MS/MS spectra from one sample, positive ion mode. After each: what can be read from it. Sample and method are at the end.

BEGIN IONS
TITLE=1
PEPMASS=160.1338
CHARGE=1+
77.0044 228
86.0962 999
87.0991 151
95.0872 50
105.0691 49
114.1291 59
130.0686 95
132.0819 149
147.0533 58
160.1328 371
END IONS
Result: Composition C8H18NO2+; not identified further. Eluted at 2.7 min.

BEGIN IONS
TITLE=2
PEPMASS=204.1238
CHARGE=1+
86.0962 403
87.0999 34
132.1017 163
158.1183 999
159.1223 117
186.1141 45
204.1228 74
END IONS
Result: Composition C9H18NO4+; not identified further. Likely class: Carboxylic acids and derivatives. Eluted at 2.9 min.

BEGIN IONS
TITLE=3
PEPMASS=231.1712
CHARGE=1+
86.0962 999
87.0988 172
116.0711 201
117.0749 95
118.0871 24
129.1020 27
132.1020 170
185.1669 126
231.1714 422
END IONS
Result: Composition C11H23N2O3+; not identified further. Likely class: Carboxylic acids and derivatives. Eluted at 2.5 min.

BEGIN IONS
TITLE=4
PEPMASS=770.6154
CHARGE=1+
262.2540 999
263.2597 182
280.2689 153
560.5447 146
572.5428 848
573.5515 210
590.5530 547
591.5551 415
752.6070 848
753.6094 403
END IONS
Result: Likely formula C44H83NO9 ([M+H]+, ion C44H84NO9+). Likely class: Sphingolipids. Eluted at 9.5 min.

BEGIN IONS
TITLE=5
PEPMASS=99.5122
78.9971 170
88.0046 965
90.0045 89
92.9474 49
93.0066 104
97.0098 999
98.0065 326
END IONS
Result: Unknown. Eluted at 7.4 min.

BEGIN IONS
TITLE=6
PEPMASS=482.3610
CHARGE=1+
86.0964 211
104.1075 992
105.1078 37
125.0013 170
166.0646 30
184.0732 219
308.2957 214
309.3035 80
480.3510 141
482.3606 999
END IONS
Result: Likely formula C24H52NO6P ([M+H]+, ion C24H53NO6P+). Likely class: Glycerophospholipids. Eluted at 5.4 min.

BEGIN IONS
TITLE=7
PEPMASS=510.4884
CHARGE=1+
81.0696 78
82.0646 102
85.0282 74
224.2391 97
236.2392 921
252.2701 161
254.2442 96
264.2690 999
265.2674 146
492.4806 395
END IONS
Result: ceramide; Cer 32:1;O2; C32H63NO3; [M+H]+. Eluted at 9.2 min.

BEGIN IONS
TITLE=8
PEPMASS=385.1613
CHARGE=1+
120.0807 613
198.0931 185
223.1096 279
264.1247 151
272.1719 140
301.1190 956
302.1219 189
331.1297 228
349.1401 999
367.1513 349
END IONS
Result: Likely formula C17H24N2O8 ([M+H]+, ion C17H25N2O8+). Likely class: Carboxylic acids and derivatives. Eluted at 2.5 min.
Possible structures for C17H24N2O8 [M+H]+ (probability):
9% O=C(O)CNC(=O)C(Cc1ccccc1)NCC(=O)C(O)C(O)C(O)CO (in silico)
6% O=C(O)CNC(=O)C(Cc1ccccc1)NCC1(O)OC(CO)C(O)C1O (in silico)
85% something else

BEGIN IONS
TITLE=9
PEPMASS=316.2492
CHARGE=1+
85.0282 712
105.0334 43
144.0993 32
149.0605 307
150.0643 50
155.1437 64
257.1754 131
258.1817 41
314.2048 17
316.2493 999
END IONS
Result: Composition C17H34NO4+; not identified further. Eluted at 3.6 min.

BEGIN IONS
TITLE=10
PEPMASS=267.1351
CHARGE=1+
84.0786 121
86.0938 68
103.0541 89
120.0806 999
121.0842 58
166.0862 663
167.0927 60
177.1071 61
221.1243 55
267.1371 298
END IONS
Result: Likely formula C13H18N2O4 ([M+H]+, ion C13H19N2O4+). Eluted at 2.5 min.
Possible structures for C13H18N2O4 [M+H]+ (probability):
15% H-Thr-Phe-OH, CC(O)C(N)C(=O)NC(Cc1ccccc1)C(=O)O
85% something else

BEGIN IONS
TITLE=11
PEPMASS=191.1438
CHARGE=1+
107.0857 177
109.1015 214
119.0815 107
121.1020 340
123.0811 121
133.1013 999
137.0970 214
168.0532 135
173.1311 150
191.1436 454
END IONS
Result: Composition C13H19O+; not identified further. Eluted at 3.2 min.
Possible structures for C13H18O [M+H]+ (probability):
8% 4-(2,4,4-trimethylcyclohexa-1,5-dien-1-yl)but-3-en-2-one, CC(=O)C=CC1=C(C)CC(C)(C)C=C1
7% CC1(C)C2CC=C(C3(C=O)CC3)C1C2
3% 4-(2,6,6-Trimethylcyclohexa-1,3-dienyl)but-3-en-2-one, CC(=O)C=CC1=C(C)C=CCC1(C)C
82% something else

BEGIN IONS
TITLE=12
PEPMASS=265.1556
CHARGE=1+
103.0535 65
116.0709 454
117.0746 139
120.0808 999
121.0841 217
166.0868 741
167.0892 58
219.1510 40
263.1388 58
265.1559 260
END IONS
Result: Composition C14H21N2O3+; not identified further. Eluted at 2.7 min.

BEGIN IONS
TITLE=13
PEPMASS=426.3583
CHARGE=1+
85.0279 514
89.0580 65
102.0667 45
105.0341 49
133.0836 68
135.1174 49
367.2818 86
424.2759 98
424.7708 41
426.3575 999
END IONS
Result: Composition C25H48NO4+; not identified further. Eluted at 5.6 min.

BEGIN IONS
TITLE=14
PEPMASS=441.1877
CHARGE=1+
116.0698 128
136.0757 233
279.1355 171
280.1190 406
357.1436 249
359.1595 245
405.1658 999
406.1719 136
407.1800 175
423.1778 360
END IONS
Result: Likely formula C20H28N2O9 ([M+H]+, ion C20H29N2O9+). Likely class: Carboxylic acids and derivatives. Eluted at 2.5 min.
Possible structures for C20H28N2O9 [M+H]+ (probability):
7% O=C(CNC(Cc1ccc(O)cc1)C(=O)N1CCCC1C(=O)O)C(O)C(O)C(O)CO (in silico)
6% O=C(O)C1CCCN1C(=O)C(Cc1ccc(O)cc1)NCC1(O)OC(CO)C(O)C1O (in silico)
87% something else

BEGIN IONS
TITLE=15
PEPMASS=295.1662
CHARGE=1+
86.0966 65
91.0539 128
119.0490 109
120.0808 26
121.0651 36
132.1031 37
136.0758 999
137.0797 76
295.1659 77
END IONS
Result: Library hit: H-Tyr-Leu-OH; C15H22N2O4; [M+H]+; CC(C)CC(NC(=O)C(N)Cc1ccc(O)cc1)C(=O)O. Ambiguous: H-Tyr-Ile-OH (CCC(C)C(NC(=O)C(N)Cc1ccc(O)cc1)C(=O)O) fits too. Belongs to Organic acids and derivatives / Carboxylic acids and derivatives. Eluted at 2.6 min.

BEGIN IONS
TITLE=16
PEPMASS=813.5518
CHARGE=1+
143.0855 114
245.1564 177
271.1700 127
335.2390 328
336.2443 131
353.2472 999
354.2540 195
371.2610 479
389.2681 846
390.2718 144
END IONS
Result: Composition C48H77O10+; not identified further. Likely class: Steroids and steroid derivatives. Eluted at 3.7 min.

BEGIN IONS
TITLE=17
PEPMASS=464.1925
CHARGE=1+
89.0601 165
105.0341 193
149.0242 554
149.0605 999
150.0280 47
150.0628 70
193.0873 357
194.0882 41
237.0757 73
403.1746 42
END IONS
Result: Likely formula C23H26O9 ([M+NH4]+, ion C23H30NO9+). Likely class: Benzene and substituted derivatives. Eluted at 3.9 min.
Possible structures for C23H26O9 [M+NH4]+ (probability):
23% O=C(OCCOCCOC(=O)c1ccccc1C(=O)OCCOCCO)c1ccccc1 (in silico)
77% something else

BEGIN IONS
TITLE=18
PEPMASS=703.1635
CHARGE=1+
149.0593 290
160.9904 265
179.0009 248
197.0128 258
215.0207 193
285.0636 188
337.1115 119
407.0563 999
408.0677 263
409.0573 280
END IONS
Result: The ion is best explained as C29H33F2N2O14S+. Eluted at 4.8 min.

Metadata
Organism: Homo sapiens
Mass spectrometer: maXis
Preparation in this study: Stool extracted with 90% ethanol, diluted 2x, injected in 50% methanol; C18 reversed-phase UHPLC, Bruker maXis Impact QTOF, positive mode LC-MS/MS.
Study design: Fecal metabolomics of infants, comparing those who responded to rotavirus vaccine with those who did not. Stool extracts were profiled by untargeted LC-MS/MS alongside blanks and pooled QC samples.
Treatment: antibiotic use: <6 months
Material: stool
Extract: 90% ethanol
Cesarean delivery: No
Clinical group: rotavirus vaccine responder
Project: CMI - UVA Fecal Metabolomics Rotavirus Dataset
Tags: CMI, GNPS, Fecal, Metabolomics
